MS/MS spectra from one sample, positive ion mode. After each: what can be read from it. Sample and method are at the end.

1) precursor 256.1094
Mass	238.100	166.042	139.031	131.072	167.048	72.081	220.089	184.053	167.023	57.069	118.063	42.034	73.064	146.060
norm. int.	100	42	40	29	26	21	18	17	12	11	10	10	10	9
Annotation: Formula C13H18ClNO2, ion [M+H]+. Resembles Radafaxine (CC1NC(C)(C)COC1(O)c1cccc(Cl)c1) but not peak for peak; possibly an isomer. The isomer hydroxybupropion (CC(NC(C)(C)CO)C(=O)c1cccc(Cl)c1) fits about as well. Compound class: Oxazinanes. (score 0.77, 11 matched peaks).
Assigned peaks: 72.081 = C4H10N+; 131.072 = C9H9N+•; 139.031 = C8H8Cl+; 166.042 = C9H9ClN+; 167.048 = C9H10ClN+•; 184.053 = C9H11ClNO+; 220.089 = C13H15ClN+; 238.100 = C13H17ClNO+

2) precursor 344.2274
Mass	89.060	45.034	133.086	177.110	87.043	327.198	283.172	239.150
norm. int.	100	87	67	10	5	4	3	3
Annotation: [M+NH4]+ of C14H30O8: heptaethylene glycol, OCCOCCOCCOCCOCCOCCOCCO. Class: Organooxygen compounds. Confidence 0.95.
Chance of each structure for C14H30O8 [M+NH4]+: heptaethylene glycol, OCCOCCOCCOCCOCCOCCOCCO (95%); something else (5%)
Assigned peaks: 45.034 = C2H5O+; 89.060 = C4H9O2+; 133.086 = C6H13O3+

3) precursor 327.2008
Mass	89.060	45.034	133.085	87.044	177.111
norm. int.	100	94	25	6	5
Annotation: [M+H]+ of C14H30O8: heptaethylene glycol, OCCOCCOCCOCCOCCOCCOCCO. Class: Organooxygen compounds. Confidence 0.92.
Chance of each structure for C14H30O8 [M+H]+: heptaethylene glycol, OCCOCCOCCOCCOCCOCCOCCO (92%); something else (8%)
Assigned peaks: 45.034 = C2H5O+; 87.044 = C4H7O2+; 89.060 = C4H9O2+; 133.085 = C6H13O3+; 177.111 = C8H17O4+

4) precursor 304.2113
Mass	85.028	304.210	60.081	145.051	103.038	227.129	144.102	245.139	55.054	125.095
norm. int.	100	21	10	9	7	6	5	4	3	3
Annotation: acylcarnitine; CAR 8:0;O; C15H29NO5; [M+H]+.
Assigned peaks: 60.081 = C3H10N+; 85.028 = C4H5O2+; 103.038 = C4H7O3+; 144.102 = C7H14NO2+; 227.129 = C12H19O4+; 304.210 = precursor

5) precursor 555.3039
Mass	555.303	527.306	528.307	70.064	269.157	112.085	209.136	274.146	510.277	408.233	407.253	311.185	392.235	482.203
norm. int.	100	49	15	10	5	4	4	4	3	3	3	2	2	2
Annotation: C27H39N8O5+; most likely C27H38N8O5 as [M+H]+. No structure assigned. Class: Carboxylic acids and derivatives. Confidence 0.90.
Chance of each structure for C27H38N8O5 [M+H]+: N=C(N)NCCCC1NC(=O)C(Cc2ccccc2)NC(=O)CNC(=O)C2CCCN2C(=O)C2CCCN2C1=O (in silico) (7%); N=C(N)NCCCC1NC(=O)C2CCCN2C(=O)C(Cc2ccccc2)NC(=O)CNC(=O)C2CCCN2C1=O (in silico) (5%); N=C(N)NCCCC1NC(=O)C2CCCN2C(=O)CNC(=O)C2CCCN2C(=O)C(Cc2ccccc2)NC1=O (in silico) (3%); something else (85%)
Assigned peaks: 70.064 = C4H8N+; 269.157 = C7H21N6O5+; 408.233 = C18H30N7O4+; 527.306 = C26H39N8O4+; 555.303 = precursor

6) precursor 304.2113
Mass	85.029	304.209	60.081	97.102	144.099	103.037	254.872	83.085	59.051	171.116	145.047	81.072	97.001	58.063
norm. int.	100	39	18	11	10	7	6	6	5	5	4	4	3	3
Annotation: [M+H]+ of CAR 8:0;O, C15H29NO5 (rule-based lipid annotation).
Assigned peaks: 60.081 = C3H10N+; 83.085 = C6H11+; 85.029 = C4H5O2+; 97.102 = C7H13+; 171.116 = C13H15+; 304.209 = precursor

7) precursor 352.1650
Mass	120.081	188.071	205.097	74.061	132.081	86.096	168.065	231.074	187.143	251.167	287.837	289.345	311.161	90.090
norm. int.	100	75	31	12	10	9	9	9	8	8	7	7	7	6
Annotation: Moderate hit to H-phe-trp-oh, NC(Cc1ccccc1)C(=O)NC(Cc1c[nH]c2ccccc12)C(=O)O; C20H21N3O3 as [M+H]+. The formula is firmer than the structure. Class: Carboxylic acids and derivatives. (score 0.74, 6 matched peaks).
Assigned peaks: 120.081 = C8H10N+; 188.071 = C11H10NO2+; 205.097 = C11H13N2O2+

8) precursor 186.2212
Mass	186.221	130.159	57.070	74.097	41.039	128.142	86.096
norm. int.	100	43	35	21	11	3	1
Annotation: Tributylamine, C12H27N, [M+H]+, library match (level 2). SMILES CCCCN(CCCC)CCCC. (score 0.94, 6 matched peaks).
Assigned peaks: 57.070 = C4H9+; 74.097 = C4H12N+; 86.096 = C5H12N+; 128.142 = C8H18N+; 130.159 = C8H20N+; 186.221 = precursor

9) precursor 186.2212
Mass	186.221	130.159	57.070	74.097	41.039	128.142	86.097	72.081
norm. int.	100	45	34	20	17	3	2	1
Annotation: Putatively Tributylamine (C12H27N, [M+H]+): CCCCN(CCCC)CCCC. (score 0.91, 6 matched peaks).
Assigned peaks: 57.070 = C4H9+; 72.081 = C4H10N+; 74.097 = C4H12N+; 86.097 = C5H12N+; 128.142 = C8H18N+; 130.159 = C8H20N+; 186.221 = precursor

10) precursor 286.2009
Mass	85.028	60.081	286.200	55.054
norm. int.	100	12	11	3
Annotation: The ion is C15H28NO4+. Class: Fatty Acyls. Confidence 1.00.
Assigned peaks: 60.081 = C3H10N+; 85.028 = C4H5O2+; 286.200 = precursor

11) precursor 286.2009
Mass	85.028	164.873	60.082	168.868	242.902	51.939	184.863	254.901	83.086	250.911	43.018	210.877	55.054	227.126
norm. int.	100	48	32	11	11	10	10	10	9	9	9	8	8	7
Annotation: [M+H]+ of CAR 8:1, C15H27NO4 (rule-based lipid annotation). The chain is known only by its carbons and double bonds.
Assigned peaks: 43.018 = C2H3O+; 55.054 = C4H7+; 60.082 = C3H10N+; 83.086 = C6H11+; 85.028 = C4H5O2+; 227.126 = C12H19O4+

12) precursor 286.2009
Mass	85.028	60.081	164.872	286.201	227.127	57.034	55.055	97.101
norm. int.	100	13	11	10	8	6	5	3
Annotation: CAR 8:1, C15H27NO4, [M+H]+; acylcarnitine by its class-specific fragments. Double-bond position and branching are not determined.
Assigned peaks: 55.055 = C4H7+; 57.034 = C3H5O+; 60.081 = C3H10N+; 85.028 = C4H5O2+; 227.127 = C12H19O4+; 286.201 = precursor

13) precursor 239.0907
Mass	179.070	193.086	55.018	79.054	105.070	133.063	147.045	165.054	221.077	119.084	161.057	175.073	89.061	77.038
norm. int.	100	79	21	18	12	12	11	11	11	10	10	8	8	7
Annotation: C12H15O5+; most likely C12H14O5 as [M+H]+. No structure assigned. Confidence 0.77.
Chance of each structure for C12H14O5 [M+H]+: 3-carboxy-4-methyl-5-propylene-2-furanpropanoic acid, CC=Cc1oc(CCC(=O)O)c(C(=O)O)c1C (40%); 3,4-dimethyl-5-carboxyethyl-2-furanacrylic acid, Cc1c(C=CC(=O)O)oc(CCC(=O)O)c1C (5%); something else (55%)
Assigned peaks: 55.018 = C3H3O+; 77.038 = C6H5+; 79.054 = C6H7+; 105.070 = C8H9+; 119.084 = C9H11+; 147.045 = C9H7O2+; 165.054 = C9H9O3+; 179.070 = C10H11O3+; 193.086 = C11H13O3+

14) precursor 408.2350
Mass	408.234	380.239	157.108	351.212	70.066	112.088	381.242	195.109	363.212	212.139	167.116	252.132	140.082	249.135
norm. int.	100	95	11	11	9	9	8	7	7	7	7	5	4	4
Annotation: C18H30N7O4+; most likely C18H29N7O4 as [M+H]+. No structure assigned. Class: Carboxylic acids and derivatives. Confidence 0.94.
Chance of each structure for C18H29N7O4 [M+H]+: N=C(N)NCCCC1NC(=O)C2CCCN2C(=O)C2CCCN2C(=O)CNC1=O (in silico) (14%); N=C(N)NCCCC1NC(=O)CNC(=O)C2CCCN2C(=O)C2CCCN2C1=O (in silico) (5%); something else (81%)
Assigned peaks: 70.066 = C4H8N+; 140.082 = C6H10N3O+; 157.108 = C6H13N4O+; 195.109 = C5H15N4O4+; 212.139 = C10H18N3O2+; 249.135 = C12H17N4O2+; 351.212 = C16H27N6O3+; 363.212 = C17H27N6O3+; 380.239 = C17H30N7O3+; 408.234 = precursor

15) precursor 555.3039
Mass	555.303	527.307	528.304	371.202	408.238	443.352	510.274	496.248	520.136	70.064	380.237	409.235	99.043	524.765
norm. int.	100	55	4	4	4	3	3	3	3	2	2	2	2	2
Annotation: C27H39N8O5+; most likely C27H38N8O5 as [M+H]+. No structure assigned. Class: Carboxylic acids and derivatives. Confidence 0.91.
Chance of each structure for C27H38N8O5 [M+H]+: N=C(N)NCCCC1NC(=O)C(Cc2ccccc2)NC(=O)CNC(=O)C2CCCN2C(=O)C2CCCN2C1=O (in silico) (7%); N=C(N)NCCCC1NC(=O)C2CCCN2C(=O)C(Cc2ccccc2)NC(=O)CNC(=O)C2CCCN2C1=O (in silico) (5%); N=C(N)NCCCC1NC(=O)C2CCCN2C(=O)CNC(=O)C2CCCN2C(=O)C(Cc2ccccc2)NC1=O (in silico) (3%); something else (85%)
Assigned peaks: 70.064 = C4H8N+; 408.238 = C23H30N5O2+; 527.307 = C26H39N8O4+; 555.303 = precursor

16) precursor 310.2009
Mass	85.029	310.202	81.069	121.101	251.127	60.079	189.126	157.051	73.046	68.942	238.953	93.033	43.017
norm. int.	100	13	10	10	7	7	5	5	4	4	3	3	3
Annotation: CAR 10:3, C17H27NO4, [M+H]+; acylcarnitine by its class-specific fragments. Double-bond position and branching are not determined.
Assigned peaks: 81.069 = C6H9+; 85.029 = C4H5O2+; 121.101 = C9H13+; 189.126 = C13H17O+; 251.127 = C14H19O4+; 310.202 = precursor

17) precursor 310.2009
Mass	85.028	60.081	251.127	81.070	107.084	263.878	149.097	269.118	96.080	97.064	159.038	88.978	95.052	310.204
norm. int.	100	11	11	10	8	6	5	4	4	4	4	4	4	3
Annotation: Lipid: CAR 10:3 (C17H27NO4, [M+H]+). The chain is known only by its carbons and double bonds.
Assigned peaks: 60.081 = C3H10N+; 81.070 = C6H9+; 85.028 = C4H5O2+; 96.080 = C6H10N+; 251.127 = C14H19O4+

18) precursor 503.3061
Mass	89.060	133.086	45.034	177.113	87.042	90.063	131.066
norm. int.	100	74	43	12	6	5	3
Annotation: C22H46O12, [M+H]+: undecaethylene glycol or an isomer (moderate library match). OCCOCCOCCOCCOCCOCCOCCOCCOCCOCCOCCO. (Organic oxygen compounds > Organooxygen compounds). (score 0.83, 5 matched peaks).
Assigned peaks: 89.060 = C4H9O2+; 133.086 = C6H13O3+; 177.113 = C8H17O4+

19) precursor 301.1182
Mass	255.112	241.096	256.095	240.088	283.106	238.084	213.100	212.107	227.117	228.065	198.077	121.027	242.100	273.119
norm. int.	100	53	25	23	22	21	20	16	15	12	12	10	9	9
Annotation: C16H17N2O4+; most likely C16H16N2O4 as [M+H]+. No structure assigned. Confidence 0.79.
Assigned peaks: 121.027 = C7H5O2+; 198.077 = C12H10N2O+•; 212.107 = C14H14NO+; 227.117 = C14H15N2O+; 228.065 = C13H10NO3+; 238.084 = C15H12NO2+; 240.088 = C14H12N2O2+•; 241.096 = C14H13N2O2+; 255.112 = C15H15N2O2+; 256.095 = C15H14NO3+; 283.106 = C16H15N2O3+

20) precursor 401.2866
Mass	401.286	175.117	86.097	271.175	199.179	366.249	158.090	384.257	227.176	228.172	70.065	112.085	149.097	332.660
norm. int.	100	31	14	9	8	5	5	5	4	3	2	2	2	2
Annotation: [M+H]+ of C18H36N6O4: isoleucylleucylarginine, CCC(C)C(N)C(=O)NC(CC(C)C)C(=O)NC(CCCN=C(N)N)C(=O)O, or an isomer much like it. Class: Polypeptides. Confidence 0.93.
Chance of each structure for C18H36N6O4 [M+H]+: leucylleucylarginine, CC(C)CC(N)C(=O)NC(CC(C)C)C(=O)NC(CCCN=C(N)N)C(=O)O (30%); isoleucylleucylarginine, CCC(C)C(N)C(=O)NC(CC(C)C)C(=O)NC(CCCN=C(N)N)C(=O)O (4%); leucylisoleucylarginine, CCC(C)C(NC(=O)C(N)CC(C)C)C(=O)NC(CCCN=C(N)N)C(=O)O (3%); something else (63%)
Assigned peaks: 70.065 = C4H8N+; 86.097 = C5H12N+; 175.117 = C6H15N4O2+; 227.176 = C12H23N2O2+; 271.175 = C12H23N4O3+; 366.249 = C18H32N5O3+; 401.286 = precursor

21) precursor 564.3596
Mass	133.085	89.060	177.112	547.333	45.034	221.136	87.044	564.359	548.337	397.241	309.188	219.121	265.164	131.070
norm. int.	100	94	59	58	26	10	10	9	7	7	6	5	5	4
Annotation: [M+NH4]+ of C24H50O13. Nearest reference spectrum dodecaethylene glycol, O(CCO)CCOCCOCCOCCOCCOCCOCCOCCOCCOCCOCCO; the fit is partial, so an isomer is as likely. (Organic oxygen compounds / Organooxygen compounds).
Assigned peaks: 87.044 = C4H7O2+; 89.060 = C4H9O2+; 131.070 = C6H11O3+; 133.085 = C6H13O3+; 177.112 = C8H17O4+; 265.164 = C12H25O6+; 309.188 = C14H29O7+; 547.333 = C24H51O13+; 564.359 = precursor

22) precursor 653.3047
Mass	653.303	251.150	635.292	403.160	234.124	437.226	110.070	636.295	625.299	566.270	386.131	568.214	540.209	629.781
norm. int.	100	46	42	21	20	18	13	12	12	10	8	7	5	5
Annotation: C31H41N8O8+; most likely C31H40N8O8 as [M+H]+. No structure assigned. Class: Carboxylic acids and derivatives. Confidence 0.95.
Chance of each structure for C31H40N8O8 [M+H]+: CCC(C)C1NC(=O)C(Cc2cnc[nH]2)NC(=O)C(Cc2c[nH]c3ccccc23)NC(=O)C(CCC(=O)O)NC(=O)C(CO)NC1=O (in silico) (11%); CC(C)CC1NC(=O)C(Cc2cnc[nH]2)NC(=O)C(Cc2c[nH]c3ccccc23)NC(=O)C(CCC(=O)O)NC(=O)C(CO)NC1=O (in silico) (5%); something else (84%)
Assigned peaks: 110.070 = C5H8N3+; 234.124 = C12H16N3O2+; 386.131 = C14H20N5O8+; 540.209 = C26H30N5O8+; 566.270 = C28H36N7O6+; 568.214 = C26H30N7O8+; 635.292 = C31H39N8O7+; 653.303 = precursor

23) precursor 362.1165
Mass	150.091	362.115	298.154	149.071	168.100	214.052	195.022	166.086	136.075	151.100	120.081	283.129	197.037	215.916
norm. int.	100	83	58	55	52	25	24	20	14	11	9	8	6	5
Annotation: [M+H]+ of C17H19N3O4S: Omeprazole sulfone, COc1ccc2nc(S(=O)(=O)Cc3ncc(C)c(OC)c3C)[nH]c2c1. Class: Benzimidazoles. Confidence 0.94.
Chance of each structure for C17H19N3O4S [M+H]+: Omeprazole sulfone, COc1ccc2nc(S(=O)(=O)Cc3ncc(C)c(OC)c3C)[nH]c2c1 (94%); something else (6%)
Assigned peaks: 120.081 = C8H10N+; 136.075 = C8H10NO+; 149.071 = C8H9N2O+; 150.091 = C9H12NO+; 166.086 = C9H12NO2+; 214.052 = C9H12NO3S+; 298.154 = C17H20N3O2+; 362.115 = precursor

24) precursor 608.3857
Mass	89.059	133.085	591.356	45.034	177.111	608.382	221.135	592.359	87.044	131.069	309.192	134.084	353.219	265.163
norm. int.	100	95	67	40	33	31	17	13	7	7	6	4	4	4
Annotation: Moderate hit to HO-PEG13-OH, OCCOCCOCCOCCOCCOCCOCCOCCOCCOCCOCCOCCOCCO; C26H54O14 as [M+NH4]+. The formula is firmer than the structure.
Assigned peaks: 87.044 = C4H7O2+; 89.059 = C4H9O2+; 133.085 = C6H13O3+; 177.111 = C8H17O4+; 265.163 = C12H25O6+; 608.382 = precursor

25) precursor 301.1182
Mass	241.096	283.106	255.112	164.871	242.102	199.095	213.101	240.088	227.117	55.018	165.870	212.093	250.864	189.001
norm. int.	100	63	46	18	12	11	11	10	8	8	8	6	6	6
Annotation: C16H17N2O4+; most likely C16H16N2O4 as [M+H]+. No structure assigned. Confidence 0.86.
Chance of each structure for C16H16N2O4 [M+H]+: C=CC1=C(C)C(=CC2=NC(=O)C(CCC(=O)O)=C2C)NC1=O (15%); something else (85%)
Assigned peaks: 55.018 = C3H3O+; 213.101 = C13H13N2O+; 227.117 = C14H15N2O+; 241.096 = C14H13N2O2+; 255.112 = C15H15N2O2+; 283.106 = C16H15N2O3+

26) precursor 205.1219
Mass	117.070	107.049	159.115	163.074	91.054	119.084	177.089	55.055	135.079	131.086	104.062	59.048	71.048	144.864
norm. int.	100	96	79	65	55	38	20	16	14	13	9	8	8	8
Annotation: [M+H-H2O]+ of C13H18O3: 2-Hydroxyibuprofen, CC(C(=O)O)c1ccc(CC(C)(C)O)cc1. Class: Phenylpropanoic acids. Confidence 0.91.
Chance of each structure for C13H18O3 [M+H-H2O]+: 2-Hydroxyibuprofen, CC(C(=O)O)c1ccc(CC(C)(C)O)cc1 (91%); something else (9%)
Assigned peaks: 55.055 = C4H7+; 71.048 = C4H7O+; 91.054 = C7H7+ benzyl/tropylium; 107.049 = C7H7O+; 117.070 = C9H9+; 163.074 = C10H11O2+

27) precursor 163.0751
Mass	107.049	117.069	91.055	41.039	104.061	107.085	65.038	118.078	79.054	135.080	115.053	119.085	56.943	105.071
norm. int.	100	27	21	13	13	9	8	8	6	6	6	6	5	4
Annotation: The ion is C10H11O2+. Confidence 1.00.
Assigned peaks: 41.039 = C3H5+; 65.038 = C5H5+; 79.054 = C6H7+; 91.055 = C7H7+; 104.061 = C8H8+•; 105.071 = C8H9+; 107.049 = C7H7O+; 107.085 = C8H11+; 117.069 = C9H9+; 119.085 = C9H11+; 135.080 = C9H11O+

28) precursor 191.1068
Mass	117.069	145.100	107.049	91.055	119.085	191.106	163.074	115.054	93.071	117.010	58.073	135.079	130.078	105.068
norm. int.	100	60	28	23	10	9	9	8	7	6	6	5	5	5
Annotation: The ion is C12H15O2+. Confidence 1.00.
Assigned peaks: 107.049 = C7H7O+; 115.054 = C9H7+; 117.069 = C9H9+; 119.085 = C9H11+; 135.079 = C9H11O+; 145.100 = C11H13+; 163.074 = C10H11O2+; 191.106 = precursor

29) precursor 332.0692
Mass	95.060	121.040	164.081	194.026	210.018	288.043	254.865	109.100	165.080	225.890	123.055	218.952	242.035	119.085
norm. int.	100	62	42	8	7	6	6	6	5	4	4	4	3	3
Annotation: [M+H]+ of C15H13N3O4S. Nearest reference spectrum Piroxicam, CN1C(C(O)=Nc2ccccn2)=C(O)c2ccccc2S1(=O)=O; the fit is partial, so an isomer is as likely. The spectrum does not separate it from CN1C(C(=O)Nc2ccccn2)C(=O)c2ccccc2S1(=O)=O. Compound class: Organoheterocyclic compounds > Benzothiazines. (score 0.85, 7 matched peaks).
Assigned peaks: 95.060 = C5H7N2+; 121.040 = C6H5N2O+; 123.055 = C6H7N2O+; 164.081 = C8H10N3O+; 194.026 = C9H8NO2S+

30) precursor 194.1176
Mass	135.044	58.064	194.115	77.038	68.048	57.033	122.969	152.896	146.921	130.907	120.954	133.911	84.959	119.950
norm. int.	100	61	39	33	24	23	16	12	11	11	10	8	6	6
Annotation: C11H16NO2+; most likely C11H15NO2 as [M+H]+. No structure assigned. Confidence 0.98.
Assigned peaks: 57.033 = C3H5O+; 58.064 = C3H8N+; 77.038 = C6H5+; 135.044 = C8H7O2+; 194.115 = precursor

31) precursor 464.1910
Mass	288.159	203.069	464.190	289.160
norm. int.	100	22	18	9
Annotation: C23H30NO9+; most likely C23H29NO9 as [M+H]+. No structure assigned. Class: Organooxygen compounds. Confidence 0.96.
Chance of each structure for C23H29NO9 [M+H]+: COc1cc(C=CC=CC(=O)N2CCCCC2)ccc1OC1OC(C(=O)O)C(O)C(O)C1O (in silico) (20%); something else (80%)
Assigned peaks: 203.069 = C12H11O3+; 288.159 = C17H22NO3+; 464.190 = precursor

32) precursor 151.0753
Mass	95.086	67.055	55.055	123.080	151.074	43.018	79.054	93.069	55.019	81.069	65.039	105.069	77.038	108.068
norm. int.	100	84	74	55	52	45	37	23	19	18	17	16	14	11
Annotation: The ion is C9H11O2+. Confidence 1.00.
Chance of each structure for C9H10O2 [M+H]+: CC1=CC(=O)C(C)=C(C)C1=O (9%); CC=Cc1ccc(C)c(=O)o1 (in silico) (3%); something else (88%)
Assigned peaks: 43.018 = C2H3O+; 55.055 = C4H7+; 65.039 = C5H5+; 67.055 = C5H7+; 77.038 = C6H5+; 79.054 = C6H7+; 93.069 = C7H9+; 95.086 = C7H11+; 123.080 = C8H11O+; 151.074 = precursor

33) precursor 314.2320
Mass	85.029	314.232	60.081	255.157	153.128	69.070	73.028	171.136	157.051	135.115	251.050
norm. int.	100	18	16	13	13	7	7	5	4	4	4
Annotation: [M+H]+ of CAR 10:1, C17H31NO4 (rule-based lipid annotation). The chain is known only by its carbons and double bonds.
Assigned peaks: 60.081 = C3H10N+; 69.070 = C5H9+; 73.028 = C3H5O2+; 85.029 = C4H5O2+; 153.128 = C10H17O+; 255.157 = C14H23O4+; 314.232 = precursor

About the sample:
Source: Homo sapiens
Mass spectrometer: 6545 Q-TOF LC/MS
Data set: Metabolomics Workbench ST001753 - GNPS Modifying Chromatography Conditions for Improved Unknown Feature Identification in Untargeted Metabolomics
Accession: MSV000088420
